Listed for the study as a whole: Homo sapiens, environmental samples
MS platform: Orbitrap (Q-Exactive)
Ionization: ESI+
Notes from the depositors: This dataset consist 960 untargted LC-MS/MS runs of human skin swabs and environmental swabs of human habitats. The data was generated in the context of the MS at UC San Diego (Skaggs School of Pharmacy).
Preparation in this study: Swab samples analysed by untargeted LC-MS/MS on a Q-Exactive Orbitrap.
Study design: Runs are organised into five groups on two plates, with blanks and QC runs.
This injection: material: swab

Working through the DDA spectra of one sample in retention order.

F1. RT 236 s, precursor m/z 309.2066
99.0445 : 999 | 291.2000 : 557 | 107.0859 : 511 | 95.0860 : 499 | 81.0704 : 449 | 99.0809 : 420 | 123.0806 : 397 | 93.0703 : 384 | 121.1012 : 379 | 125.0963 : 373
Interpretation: The ion is C18H29O4+.
Peaks:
m/z 81.0704 C6H9+
m/z 93.0703 C7H9+
m/z 95.0860 C7H11+
m/z 99.0445 C5H7O2+
m/z 99.0809 C6H11O+
m/z 107.0859 C8H11+
m/z 121.1012 C9H13+
m/z 123.0806 C8H11O+
m/z 125.0963 C8H13O+

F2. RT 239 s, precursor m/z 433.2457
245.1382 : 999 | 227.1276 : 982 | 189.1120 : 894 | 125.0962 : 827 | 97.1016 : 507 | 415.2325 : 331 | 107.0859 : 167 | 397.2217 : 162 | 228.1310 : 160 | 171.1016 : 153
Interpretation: Best ion formula, uncertain: C21H37O9+.
Peaks:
m/z 97.1016 C7H13+
m/z 107.0859 C8H11+
m/z 125.0962 C8H13O+
m/z 171.1016 C9H15O3+
m/z 189.1120 C9H17O4+
m/z 227.1276 C12H19O4+
m/z 245.1382 C12H21O5+
m/z 397.2217 C21H33O7+ (2 H2O lost)
m/z 415.2325 C21H35O8+ (H2O lost)

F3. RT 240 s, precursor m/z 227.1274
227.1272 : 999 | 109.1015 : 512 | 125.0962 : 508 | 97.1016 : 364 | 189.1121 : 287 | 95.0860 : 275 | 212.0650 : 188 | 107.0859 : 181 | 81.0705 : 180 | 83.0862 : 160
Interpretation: The ion is C12H19O4+. Possibly formed in the source.
Peaks:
m/z 81.0705 C6H9+
m/z 83.0862 C6H11+
m/z 95.0860 C7H11+
m/z 97.1016 C7H13+
m/z 107.0859 C8H11+
m/z 109.1015 C8H13+
m/z 125.0962 C8H13O+
m/z 189.1121 C9H17O4+ (C3H2 lost)
m/z 227.1272 precursor

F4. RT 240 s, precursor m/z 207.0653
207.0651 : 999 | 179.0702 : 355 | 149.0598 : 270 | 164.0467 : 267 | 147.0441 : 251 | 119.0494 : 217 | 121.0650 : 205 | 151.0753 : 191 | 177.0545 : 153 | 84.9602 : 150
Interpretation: The ion is C11H11O4+.
Peaks:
m/z 119.0494 C8H7O+ (C3H4O3 lost)
m/z 121.0650 C8H9O+ (C3H2O3 lost)
m/z 147.0441 C9H7O2+ (C2H4O2 lost)
m/z 149.0598 C9H9O2+ (C2H2O2 lost)
m/z 151.0753 C9H11O2+ (C2O2 lost)
m/z 164.0467 C9H8O3+•
m/z 177.0545 C10H9O3+ (CH2O lost)
m/z 179.0702 C10H11O3+ (CO lost)
m/z 207.0651 precursor

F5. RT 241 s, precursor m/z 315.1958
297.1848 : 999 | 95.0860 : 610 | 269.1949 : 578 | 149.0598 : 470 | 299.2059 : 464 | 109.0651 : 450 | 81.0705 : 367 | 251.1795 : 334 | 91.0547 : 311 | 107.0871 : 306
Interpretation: The ion is C20H27O3+.
Peaks:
m/z 81.0705 C6H9+
m/z 91.0547 C7H7+
m/z 95.0860 C7H11+
m/z 109.0651 C7H9O+
m/z 149.0598 C9H9O2+
m/z 251.1795 C19H23+ (CH2O2 + H2O lost)
m/z 297.1848 C20H25O2+ (H2O lost)

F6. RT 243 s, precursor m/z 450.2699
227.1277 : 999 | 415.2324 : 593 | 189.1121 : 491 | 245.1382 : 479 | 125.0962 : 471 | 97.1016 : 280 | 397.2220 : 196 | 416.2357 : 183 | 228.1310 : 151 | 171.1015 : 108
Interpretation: Best ion formula, uncertain: C21H40NO9+.
Peaks:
m/z 97.1016 C7H13+
m/z 125.0962 C8H13O+
m/z 171.1015 C9H15O3+
m/z 189.1121 C9H17O4+
m/z 227.1277 C12H19O4+
m/z 245.1382 C12H21O5+
m/z 397.2220 C21H33O7+ (2 H2O + NH3 lost)
m/z 415.2324 C21H35O8+ (H2O + NH3 lost)

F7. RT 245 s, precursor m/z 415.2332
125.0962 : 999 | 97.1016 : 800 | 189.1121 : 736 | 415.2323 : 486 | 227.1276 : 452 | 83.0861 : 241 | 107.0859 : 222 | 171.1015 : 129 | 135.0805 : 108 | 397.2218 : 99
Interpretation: The ion is C21H35O8+.
Peaks:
m/z 83.0861 C6H11+
m/z 97.1016 C7H13+
m/z 107.0859 C8H11+
m/z 125.0962 C8H13O+
m/z 135.0805 C9H11O+
m/z 171.1015 C9H15O3+
m/z 189.1121 C9H17O4+
m/z 227.1276 C12H19O4+
m/z 397.2218 C21H33O7+ (H2O lost)
m/z 415.2323 precursor

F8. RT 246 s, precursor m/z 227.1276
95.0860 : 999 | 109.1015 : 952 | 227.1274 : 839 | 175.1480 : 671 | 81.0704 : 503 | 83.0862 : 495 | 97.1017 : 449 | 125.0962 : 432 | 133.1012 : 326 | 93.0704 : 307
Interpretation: The ion is C12H19O4+. Possibly formed in the source.
Peaks:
m/z 81.0704 C6H9+
m/z 83.0862 C6H11+
m/z 93.0704 C7H9+
m/z 95.0860 C7H11+
m/z 97.1017 C7H13+
m/z 109.1015 C8H13+
m/z 125.0962 C8H13O+
m/z 227.1274 precursor

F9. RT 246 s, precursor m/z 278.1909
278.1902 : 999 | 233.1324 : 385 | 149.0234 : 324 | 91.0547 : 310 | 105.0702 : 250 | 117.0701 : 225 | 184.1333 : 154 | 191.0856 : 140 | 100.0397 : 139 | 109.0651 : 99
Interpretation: The ion is C20H24N+.
Peaks:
m/z 91.0547 C7H7+
m/z 105.0702 C8H9+
m/z 117.0701 C9H9+
m/z 191.0856 C15H11+ (C5H13N lost)
m/z 233.1324 C18H17+ (C2H7N lost)
m/z 278.1902 precursor

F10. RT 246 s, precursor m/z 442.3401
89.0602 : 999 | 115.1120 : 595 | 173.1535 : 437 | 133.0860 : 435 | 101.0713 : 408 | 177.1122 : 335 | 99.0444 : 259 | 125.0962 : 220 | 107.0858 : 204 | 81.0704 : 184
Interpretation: C21H48NO8+; most likely C21H44O8 as [M+NH4]+. No structure assigned. Class: Organooxygen compounds.
Chance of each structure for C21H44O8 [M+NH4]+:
0.15 CCCCOCC(C)OCC(C)OCC(C)OCCOCCOCCOCCO (in silico)
0.85 other
Peaks:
m/z 81.0704 C6H9+
m/z 89.0602 C4H9O2+
m/z 99.0444 C5H7O2+
m/z 107.0858 C8H11+
m/z 115.1120 C7H15O+
m/z 125.0962 C8H13O+
m/z 173.1535 C10H21O2+
m/z 177.1122 C8H17O4+

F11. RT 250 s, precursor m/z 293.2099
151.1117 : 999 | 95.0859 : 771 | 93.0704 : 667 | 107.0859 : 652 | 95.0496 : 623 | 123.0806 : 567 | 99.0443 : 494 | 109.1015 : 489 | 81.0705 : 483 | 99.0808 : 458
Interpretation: No confident match or formula.

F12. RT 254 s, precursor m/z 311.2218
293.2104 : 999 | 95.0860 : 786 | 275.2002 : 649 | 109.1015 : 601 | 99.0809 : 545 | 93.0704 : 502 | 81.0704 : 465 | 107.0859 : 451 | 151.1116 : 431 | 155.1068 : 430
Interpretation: The ion is C18H31O4+.
Peaks:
m/z 81.0704 C6H9+
m/z 93.0704 C7H9+
m/z 95.0860 C7H11+
m/z 99.0809 C6H11O+
m/z 107.0859 C8H11+
m/z 109.1015 C8H13+
m/z 151.1116 C10H15O+
m/z 155.1068 C9H15O2+
m/z 275.2002 C18H27O2+ (2 H2O lost)
m/z 293.2104 C18H29O3+ (H2O lost)

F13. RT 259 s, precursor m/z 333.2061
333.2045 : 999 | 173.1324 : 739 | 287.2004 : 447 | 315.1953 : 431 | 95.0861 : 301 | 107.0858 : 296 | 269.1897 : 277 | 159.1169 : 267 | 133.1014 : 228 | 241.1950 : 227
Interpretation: The ion is C20H29O4+. Class: Prenol lipids.
Peaks:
m/z 95.0861 C7H11+
m/z 107.0858 C8H11+
m/z 159.1169 C12H15+
m/z 173.1324 C13H17+
m/z 241.1950 C18H25+ (C2H4O4 lost)
m/z 269.1897 C19H25O+ (CH2O2 + H2O lost)
m/z 287.2004 C19H27O2+ (CH2O2 lost)
m/z 315.1953 C20H27O3+ (H2O lost)
m/z 333.2045 precursor

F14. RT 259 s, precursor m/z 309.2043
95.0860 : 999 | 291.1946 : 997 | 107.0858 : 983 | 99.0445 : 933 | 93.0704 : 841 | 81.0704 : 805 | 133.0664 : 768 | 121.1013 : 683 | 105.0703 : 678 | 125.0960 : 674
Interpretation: Not annotated.

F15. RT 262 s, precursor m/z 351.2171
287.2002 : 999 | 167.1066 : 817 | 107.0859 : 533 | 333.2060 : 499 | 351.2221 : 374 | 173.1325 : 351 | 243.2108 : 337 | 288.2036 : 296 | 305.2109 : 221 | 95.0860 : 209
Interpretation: C20H31O5+; most likely C20H30O5 as [M+H]+. No structure assigned.
Peaks:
m/z 95.0860 C7H11+
m/z 107.0859 C8H11+
m/z 167.1066 C10H15O2+
m/z 173.1325 C13H17+
m/z 243.2108 C18H27+
m/z 287.2002 C19H27O2+ (CH2O2 + H2O lost)
m/z 305.2109 C19H29O3+ (CH2O2 lost)
m/z 333.2060 C20H29O4+ (H2O lost)

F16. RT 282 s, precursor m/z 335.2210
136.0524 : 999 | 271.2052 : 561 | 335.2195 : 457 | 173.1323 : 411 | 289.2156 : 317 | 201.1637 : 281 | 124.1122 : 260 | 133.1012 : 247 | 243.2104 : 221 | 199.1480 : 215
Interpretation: C20H31O4+; most likely C20H30O4 as [M+H]+. No structure assigned.
Peaks:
m/z 136.0524 C8H8O2+•
m/z 173.1323 C13H17+
m/z 199.1480 C15H19+
m/z 201.1637 C15H21+
m/z 243.2104 C18H27+ (C2H4O4 lost)
m/z 271.2052 C19H27O+ (CH2O2 + H2O lost)
m/z 289.2156 C19H29O2+ (CH2O2 lost)
m/z 335.2195 precursor

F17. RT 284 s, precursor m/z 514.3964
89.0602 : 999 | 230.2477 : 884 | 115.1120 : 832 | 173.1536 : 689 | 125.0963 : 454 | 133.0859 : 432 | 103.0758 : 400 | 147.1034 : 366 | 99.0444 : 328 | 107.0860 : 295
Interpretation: The ion is C25H56NO9+. Class: Organooxygen compounds.
Peaks:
m/z 89.0602 C4H9O2+
m/z 99.0444 C5H7O2+
m/z 103.0758 C5H11O2+
m/z 107.0860 C8H11+
m/z 115.1120 C7H15O+
m/z 125.0963 C8H13O+
m/z 173.1536 C10H21O2+
m/z 230.2477 C14H32NO+

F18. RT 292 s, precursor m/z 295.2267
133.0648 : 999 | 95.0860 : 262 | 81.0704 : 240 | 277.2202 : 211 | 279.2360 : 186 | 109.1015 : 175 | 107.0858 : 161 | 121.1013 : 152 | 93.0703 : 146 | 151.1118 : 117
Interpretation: The ion is C18H31O3+.
Peaks:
m/z 81.0704 C6H9+
m/z 93.0703 C7H9+
m/z 95.0860 C7H11+
m/z 107.0858 C8H11+
m/z 109.1015 C8H13+
m/z 121.1013 C9H13+
m/z 133.0648 C9H9O+
m/z 151.1118 C10H15O+

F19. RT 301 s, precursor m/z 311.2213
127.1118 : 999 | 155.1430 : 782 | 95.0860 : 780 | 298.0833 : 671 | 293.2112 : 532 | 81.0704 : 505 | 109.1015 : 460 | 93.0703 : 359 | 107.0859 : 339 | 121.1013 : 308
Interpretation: The ion is C18H31O4+.
Peaks:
m/z 81.0704 C6H9+
m/z 93.0703 C7H9+
m/z 95.0860 C7H11+
m/z 107.0859 C8H11+
m/z 109.1015 C8H13+
m/z 121.1013 C9H13+
m/z 127.1118 C8H15O+
m/z 155.1430 C10H19O+
m/z 293.2112 C18H29O3+ (H2O lost)

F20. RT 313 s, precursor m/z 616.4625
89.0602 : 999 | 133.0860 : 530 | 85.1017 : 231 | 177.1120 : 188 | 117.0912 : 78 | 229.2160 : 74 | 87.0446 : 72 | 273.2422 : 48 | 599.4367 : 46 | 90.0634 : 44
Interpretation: Level 3: related to the [M+NH4]+ ion of Polidocanol, CCCCCCCCCCCCOCCOCCOCCOCCOCCOCCOCCOCCOCCO, with +O (+15.9949 Da). That gives C30H62O11 ([M+NH4]+). Most simply an extra oxygen (hydroxylated or oxidized form), position undetermined. Treat the relationship as a lead only.
Peaks:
m/z 85.1017 C6H13+
m/z 87.0446 C4H7O2+
m/z 89.0602 C4H9O2+
m/z 117.0912 C6H13O2+
m/z 177.1120 C8H17O4+
m/z 229.2160 C14H29O2+
m/z 273.2422 C16H33O3+
m/z 599.4367 C30H63O11+ (NH3 lost)

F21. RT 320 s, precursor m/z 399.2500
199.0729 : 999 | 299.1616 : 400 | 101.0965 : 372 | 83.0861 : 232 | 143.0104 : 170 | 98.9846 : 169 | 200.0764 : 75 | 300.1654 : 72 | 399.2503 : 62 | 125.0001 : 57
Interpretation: Putatively Tri(butoxyethyl)phosphate (C18H39O7P, [M+H]+): CCCCOCCOP(=O)(OCCOCCCC)OCCOCCCC. Class: Organic phosphoric acids and derivatives.
Peaks:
m/z 83.0861 C6H11+
m/z 98.9846 H4O4P+
m/z 101.0965 C6H13O+
m/z 125.0001 C2H6O4P+
m/z 143.0104 C2H8O5P+
m/z 199.0729 C6H16O5P+
m/z 299.1616 C12H28O6P+
m/z 399.2503 precursor

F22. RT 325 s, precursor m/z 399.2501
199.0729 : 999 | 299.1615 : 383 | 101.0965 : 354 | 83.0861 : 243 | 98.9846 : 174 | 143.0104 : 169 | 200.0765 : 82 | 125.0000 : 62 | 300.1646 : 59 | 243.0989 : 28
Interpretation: Tri(butoxyethyl)phosphate, C18H39O7P, [M+H]+, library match (level 2). SMILES CCCCOCCOP(=O)(OCCOCCCC)OCCOCCCC No standard was run, so an isomer is possible. Compound class: Organic phosphoric acids and derivatives.
Peaks:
m/z 83.0861 C6H11+
m/z 98.9846 H4O4P+
m/z 101.0965 C6H13O+
m/z 125.0000 C2H6O4P+
m/z 143.0104 C2H8O5P+
m/z 199.0729 C6H16O5P+
m/z 243.0989 C8H20O6P+
m/z 299.1615 C12H28O6P+

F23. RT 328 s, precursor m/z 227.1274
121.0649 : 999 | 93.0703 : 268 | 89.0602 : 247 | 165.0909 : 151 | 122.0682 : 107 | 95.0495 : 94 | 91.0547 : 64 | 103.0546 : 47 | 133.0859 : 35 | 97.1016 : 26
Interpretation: Best ion formula, uncertain: C12H19O4+. Possibly formed in the source.
Peaks:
m/z 89.0602 C4H9O2+
m/z 91.0547 C7H7+
m/z 93.0703 C7H9+
m/z 95.0495 C6H7O+
m/z 103.0546 C8H7+
m/z 121.0649 C8H9O+
m/z 165.0909 C10H13O2+ (C2H6O2 lost)

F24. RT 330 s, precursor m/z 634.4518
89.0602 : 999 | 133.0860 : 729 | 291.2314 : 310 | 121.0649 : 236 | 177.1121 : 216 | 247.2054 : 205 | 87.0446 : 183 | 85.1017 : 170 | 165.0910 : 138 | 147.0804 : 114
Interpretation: Nonoxynol-9, C33H60O10, [M+NH4]+, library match (level 2). SMILES O(CCOCCOCCOCCOCCOCCO)CCOCCOCCOc1ccc(CCCCCCCCC)cc1 Stereochemistry is not determined. Belongs to Benzenoids > Phenol ethers.
Peaks:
m/z 85.1017 C6H13+
m/z 87.0446 C4H7O2+
m/z 89.0602 C4H9O2+
m/z 121.0649 C8H9O+
m/z 147.0804 C10H11O+
m/z 165.0910 C10H13O2+
m/z 177.1121 C8H17O4+
m/z 247.2054 C17H27O+
m/z 291.2314 C19H31O2+

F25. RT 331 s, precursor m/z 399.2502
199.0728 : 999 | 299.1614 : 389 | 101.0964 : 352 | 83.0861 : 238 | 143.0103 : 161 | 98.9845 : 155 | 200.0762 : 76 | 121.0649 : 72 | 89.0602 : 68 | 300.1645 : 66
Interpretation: Formula C18H39O7P, ion [M+H]+. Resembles Tri(butoxyethyl)phosphate (CCCCOCCOP(=O)(OCCOCCCC)OCCOCCCC) but not peak for peak; possibly an isomer. Belongs to Organic acids and derivatives > Organic phosphoric acids and derivatives.
Peaks:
m/z 83.0861 C6H11+
m/z 98.9845 H4O4P+
m/z 101.0964 C6H13O+
m/z 143.0103 C2H8O5P+
m/z 199.0728 C6H16O5P+
m/z 299.1614 C12H28O6P+

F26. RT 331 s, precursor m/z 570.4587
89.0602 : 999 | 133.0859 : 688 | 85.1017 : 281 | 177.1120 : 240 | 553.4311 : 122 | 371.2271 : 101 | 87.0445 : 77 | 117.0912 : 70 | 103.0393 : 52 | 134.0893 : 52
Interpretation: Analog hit: Polidocanol | CCCCCCCCCCCCOCCOCCOCCOCCOCCOCCOCCOCCOCCO | [M+NH4]+ | delta -30.0106 | -CH2O. So [M+NH4]+ of C29H60O9. The link is tentative.
Peaks:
m/z 85.1017 C6H13+
m/z 87.0445 C4H7O2+
m/z 89.0602 C4H9O2+
m/z 117.0912 C6H13O2+
m/z 177.1120 C8H17O4+
m/z 371.2271 C16H35O9+
m/z 553.4311 C29H61O9+ (NH3 lost)

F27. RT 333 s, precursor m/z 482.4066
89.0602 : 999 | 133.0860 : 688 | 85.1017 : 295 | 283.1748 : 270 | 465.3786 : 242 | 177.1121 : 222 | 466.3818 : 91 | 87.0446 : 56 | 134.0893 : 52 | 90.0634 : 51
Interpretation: C25H56NO7+; most likely C25H52O7 as [M+NH4]+. No structure assigned. Class: Organooxygen compounds.
Chance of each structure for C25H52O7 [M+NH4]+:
0.30 CCCCCCCCCCCCCOCCOCCOCCOCCOCCOCCO
0.09 CC(C)CCCCCCCCCCOCCOCCOCCOCCOCCOCCO
0.61 other
Peaks:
m/z 85.1017 C6H13+
m/z 87.0446 C4H7O2+
m/z 283.1748 C12H27O7+
m/z 465.3786 C25H53O7+ (NH3 lost)

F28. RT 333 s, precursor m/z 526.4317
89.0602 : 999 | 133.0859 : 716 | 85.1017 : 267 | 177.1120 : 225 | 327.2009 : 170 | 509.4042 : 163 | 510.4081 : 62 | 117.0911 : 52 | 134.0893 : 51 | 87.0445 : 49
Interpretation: C27H60NO8+; most likely C27H56O8 as [M+NH4]+. No structure assigned. Class: Organooxygen compounds.
Chance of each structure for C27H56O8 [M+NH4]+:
0.19 CCCCCCCCCCCCCOCCOCCOCCOCCOCCOCCOCCO
0.10 CCCCCCCCCCCC(C)OCCOCCOCCOCCOCCOCCOCCO (in silico)
0.71 other
Peaks:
m/z 85.1017 C6H13+
m/z 87.0445 C4H7O2+
m/z 117.0911 C6H13O2+
m/z 327.2009 C14H31O8+
m/z 509.4042 C27H57O8+ (NH3 lost)

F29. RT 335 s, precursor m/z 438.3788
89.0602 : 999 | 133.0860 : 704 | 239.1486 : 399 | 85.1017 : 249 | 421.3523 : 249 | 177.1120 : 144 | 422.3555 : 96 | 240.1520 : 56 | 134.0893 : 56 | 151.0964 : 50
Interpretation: C23H52NO6+; most likely C23H48O6 as [M+NH4]+. No structure assigned. Class: Organooxygen compounds.
Chance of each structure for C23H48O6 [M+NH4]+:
0.30 2-[2-[2-[2-(2-tridecoxyethoxy)ethoxy]ethoxy]ethoxy]ethanol, CCCCCCCCCCCCCOCCOCCOCCOCCOCCO
0.70 other
Peaks:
m/z 85.1017 C6H13+
m/z 151.0964 C6H15O4+
m/z 239.1486 C10H23O6+
m/z 421.3523 C23H49O6+ (NH3 lost)

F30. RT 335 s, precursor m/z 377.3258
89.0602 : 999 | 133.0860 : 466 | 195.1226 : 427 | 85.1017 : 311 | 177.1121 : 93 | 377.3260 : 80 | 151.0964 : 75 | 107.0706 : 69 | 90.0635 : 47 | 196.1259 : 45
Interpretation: The ion is C21H45O5+. Class: Organooxygen compounds.
Peaks:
m/z 85.1017 C6H13+
m/z 107.0706 C4H11O3+
m/z 151.0964 C6H15O4+
m/z 195.1226 C8H19O5+
m/z 377.3260 precursor
